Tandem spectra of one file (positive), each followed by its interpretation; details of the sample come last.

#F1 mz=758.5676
strong (>30%): 184.073 [C5H15NO4P+] 689.559 758.565 [C42H81NO8P+ (precursor)]
medium (5-30%): 617.512 [C39H69O5+ (C3H12NO3P lost)]
weak (<5%): 431.381
Result: PC 34:2, C42H80NO8P, [M+H]+; phosphatidylcholine by its class-specific fragments. tR 5.5 min.

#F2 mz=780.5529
strong (>30%): 184.073 [C5H15NO4P+] 780.551 [C44H79NO8P+ (precursor)]
medium (5-30%): 778.085
weak (<5%): 86.098 125.000 496.338 [C24H51NO7P+] 524.312 577.518 [C37H69O4+] 766.552
Result: Fragments are those of a phosphatidylcholine. Mass fits PC 36:5, C44H78NO8P, as [M+H]+. tR 5.9 min.

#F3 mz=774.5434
strong (>30%): 385.272 390.275 [C20H41NO4P+] 633.521 774.544 [C45H77NO7P+ (precursor)]
medium (5-30%): 184.073 [C5H15NO4P+] 292.300 [C20H38N+] 508.281 [C27H43NO6P+] 756.531 [C45H75NO6P+ (H2O lost)]
weak (<5%): 185.076 305.284 354.279 384.060 464.312 770.584 772.097
Result: Composition C45H77NO7P+; not identified further. Likely class: Glycerophospholipids. tR 6.6 min.

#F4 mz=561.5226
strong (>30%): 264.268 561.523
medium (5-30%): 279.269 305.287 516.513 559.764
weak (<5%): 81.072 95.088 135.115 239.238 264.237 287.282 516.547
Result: No confident match or formula. tR 7.1 min.

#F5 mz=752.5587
strong (>30%): 361.273 [C23H37O3+] 752.555 [C43H79NO7P+ (precursor)]
medium (5-30%): 392.291 [C20H43NO4P+] 579.534 [C37H71O4+ (C6H8NO3P lost)] 611.537 [C41H71O3+ (C2H8NO4P lost)]
weak (<5%): 203.179 269.225 294.315 [C20H40N+] 307.298 466.328 484.280 [C25H43NO6P+] 720.550 734.546 [C43H77NO6P+ (H2O lost)] 750.179
Result: Composition C43H79NO7P+; not identified further. Likely class: Glycerophospholipids. tR 7.3 min.

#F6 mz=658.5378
strong (>30%): 313.273 [C19H37O3+] 589.534 658.539 [C41H72NO5+ (precursor)]
medium (5-30%): 293.225 [C22H29+] 311.237 [C22H31O+] 385.273 [C25H37O3+] 588.531 589.477 604.506 623.501 [C41H67O4+ (H2O + NH3 lost)] 641.512 [C41H69O5+ (NH3 lost)]
weak (<5%): 227.178 239.236
Result: Fragments are those of a diacylglycerol. Mass fits DG 16:0_22:6, C41H68O5, as [M+NH4]+. tR 7.4 min.

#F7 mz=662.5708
strong (>30%): 339.288 [C21H39O3+] 363.287 [C23H39O3+] 627.531 [C41H71O4+ (H2O + NH3 lost)] 645.543 [C41H73O5+ (NH3 lost)] 662.568 [C41H76NO5+ (precursor)]
medium (5-30%): 289.251 [C20H33O+] 313.273 [C19H37O3+] 337.271 365.303 [C23H41O3+] 389.305 [C25H41O3+] 629.509
weak (<5%): 271.241 315.269 335.259 [C21H35O3+] 367.318 553.498 589.514 624.553
Result: diacylglycerol; DG 18:1_20:3; C41H72O5; [M+NH4]+. tR 7.8 min.

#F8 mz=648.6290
strong (>30%): 591.531 648.629 [C42H82NO3+ (precursor)]
medium (5-30%): 252.270 [C17H34N+] 264.269 [C18H34N+] 282.279 [C18H36NO+] 327.291 [C20H39O3+] 339.290 [C21H39O3+] 341.305 [C21H41O3+] 593.595 618.616 [C41H80NO2+ (CH2O lost)] 626.570 630.560 630.616 [C42H80NO2+ (H2O lost)]
weak (<5%): 289.250 290.256 310.314 313.273 [C19H37O3+] 325.273 [C20H37O3+] 327.335 342.306 353.306 [C22H41O3+] 363.285 364.290 384.379 590.586 [C39H76NO2+ (C3H6O lost)] 591.591 593.518 593.547
Result: Fragments are those of a ceramide. Mass fits Cer 18:1;O2/24:1, C42H81NO3, as [M+H]+. tR 8.2 min.

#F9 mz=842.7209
strong (>30%): 545.455 [C35H61O4+] 842.721 [C53H96NO6+ (precursor)]
medium (5-30%): 547.471 [C35H63O4+] 571.471 [C37H63O4+] 573.486 [C37H65O4+] 597.486 [C39H65O4+] 599.501 [C39H67O4+] 821.662 825.696 [C53H93O6+ (NH3 lost)]
weak (<5%): 261.221 [C18H29O+] 263.237 311.257 317.247 337.273 496.442 497.445 519.439 543.438 [C35H59O4+] 601.516 [C39H69O4+] 625.515 807.684 [C53H91O5+ (H2O + NH3 lost)] 816.706 [C51H94NO6+ (C2H2 lost)] 840.056
Result: triacylglycerol; TG 50:5; C53H92O6; [M+NH4]+. tR 9.7 min.

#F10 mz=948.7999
strong (>30%): 948.799 [C61H106NO6+ (precursor)]
medium (5-30%): 599.500 [C39H67O4+] 601.516 [C39H69O4+] 649.517 [C43H69O4+] 651.532 [C43H71O4+] 927.740 931.774 [C61H103O6+ (NH3 lost)]
weak (<5%): 201.163 263.236 295.241 313.252 [C22H33O+] 315.268 337.274 [C21H37O3+] 339.289 [C21H39O3+] 369.278 575.492 603.528 623.500 625.516 627.529 647.492 653.548 [C43H73O4+] 667.526 913.762 [C61H101O5+ (H2O + NH3 lost)] 945.796
Result: [M+NH4]+ of TG 58:8, C61H102O6 (rule-based lipid annotation). tR 10.2 min.

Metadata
Sample origin: Rattus norvegicus
Preparation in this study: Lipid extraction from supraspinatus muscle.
Run details: time: 60 days after surgery; setting: left shoulder; material: supraspinatus muscle; health: rotator cuff tear
Study: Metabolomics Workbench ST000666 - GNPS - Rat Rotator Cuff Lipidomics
